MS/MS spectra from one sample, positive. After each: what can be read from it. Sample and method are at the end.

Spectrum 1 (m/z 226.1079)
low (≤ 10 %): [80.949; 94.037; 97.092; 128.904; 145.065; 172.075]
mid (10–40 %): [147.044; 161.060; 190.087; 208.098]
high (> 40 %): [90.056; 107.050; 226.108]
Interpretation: Ion formula probably C11H16NO4+. Confidence 0.78. Elutes at 0.6 min.
Peaks: 90.056 = C3H8NO2+ (C8H8O2 lost) | 107.050 = C7H7O+ (C4H9NO3 lost) | 145.065 = C10H9O+ (CH7NO3 lost) | 147.044 = C9H7O2+ (C2H9NO2 lost) | 161.060 = C10H9O2+ (CH7NO2 lost) | 190.087 = C11H12NO2+ (2 H2O lost) | 208.098 = C11H14NO3+ (H2O lost) | 226.108 = precursor

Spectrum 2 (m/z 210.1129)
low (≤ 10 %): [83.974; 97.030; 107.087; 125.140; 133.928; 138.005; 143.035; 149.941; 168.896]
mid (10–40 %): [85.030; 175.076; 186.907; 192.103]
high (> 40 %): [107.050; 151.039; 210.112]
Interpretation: The ion is C11H16NO3+. Confidence 0.97. Elutes at 0.6 min.
Peaks: 85.030 = C4H5O2+ (C7H11NO lost) | 97.030 = C5H5O2+ (C6H11NO lost) | 107.050 = C7H7O+ (C4H9NO2 lost) | 107.087 = C8H11+ (C3H5NO3 lost) | 151.039 = C8H7O3+ (C3H9N lost) | 175.076 = C11H11O2+ (H2O + NH3 lost) | 192.103 = C11H14NO2+ (H2O lost) | 210.112 = precursor

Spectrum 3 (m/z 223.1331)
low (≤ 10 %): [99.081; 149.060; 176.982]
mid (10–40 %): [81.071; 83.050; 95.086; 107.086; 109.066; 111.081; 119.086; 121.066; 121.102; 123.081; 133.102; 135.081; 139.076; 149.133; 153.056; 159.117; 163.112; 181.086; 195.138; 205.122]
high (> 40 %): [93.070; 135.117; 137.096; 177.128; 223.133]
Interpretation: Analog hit: 5-(6-Methyl-6-hydroxyheptyl)furan-2(5H)-one | CC(C)(O)CCCCCC1C=CC(=O)O1 | [M+H-H2O]+ | delta +27.9949 | +CO. That gives C13H19O3+. The link is tentative. Elutes at 3.3 min.
Peaks: 81.071 = C6H9+ (C7H10O3 lost) | 83.050 = C5H7O+ (C8H12O2 lost) | 93.070 = C7H9+ (C6H10O3 lost) | 95.086 = C7H11+ (C6H8O3 lost) | 107.086 = C8H11+ (C5H8O3 lost) | 109.066 = C7H9O+ (C6H10O2 lost) | 111.081 = C7H11O+ (C6H8O2 lost) | 119.086 = C9H11+ (C4H8O3 lost) | 121.066 = C8H9O+ (C5H10O2 lost) | 121.102 = C9H13+ (C4H6O3 lost) | 123.081 = C8H11O+ (C5H8O2 lost) | 133.102 = C10H13+ (C3H6O3 lost) | 135.081 = C9H11O+ (C4H8O2 lost) | 135.117 = C10H15+ (C3H4O3 lost) | 137.096 = C9H13O+ (C4H6O2 lost) | 139.076 = C8H11O2+ (C5H8O lost) | 149.060 = C9H9O2+ (C4H10O lost) | 149.133 = C11H17+ (C2H2O3 lost) | 153.056 = C8H9O3+ (C5H10 lost) | 159.117 = C12H15+ (CH2O2 + H2O lost) | 163.112 = C11H15O+ (C2H4O2 lost) | 177.128 = C12H17O+ (CH2O2 lost) | 181.086 = C10H13O3+ (C3H6 lost) | 195.138 = C12H19O2+ (CO lost) | 205.122 = C13H17O2+ (H2O lost) | 223.133 = precursor

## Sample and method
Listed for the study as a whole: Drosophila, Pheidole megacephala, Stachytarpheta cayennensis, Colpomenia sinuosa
Acquired on: Q Exactive
Preparation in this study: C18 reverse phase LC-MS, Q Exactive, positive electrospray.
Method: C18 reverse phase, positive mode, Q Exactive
Extract: methanol-water (7:3)
Latitude and longitude as deposited: 21.64 N, 158.06 W
Study: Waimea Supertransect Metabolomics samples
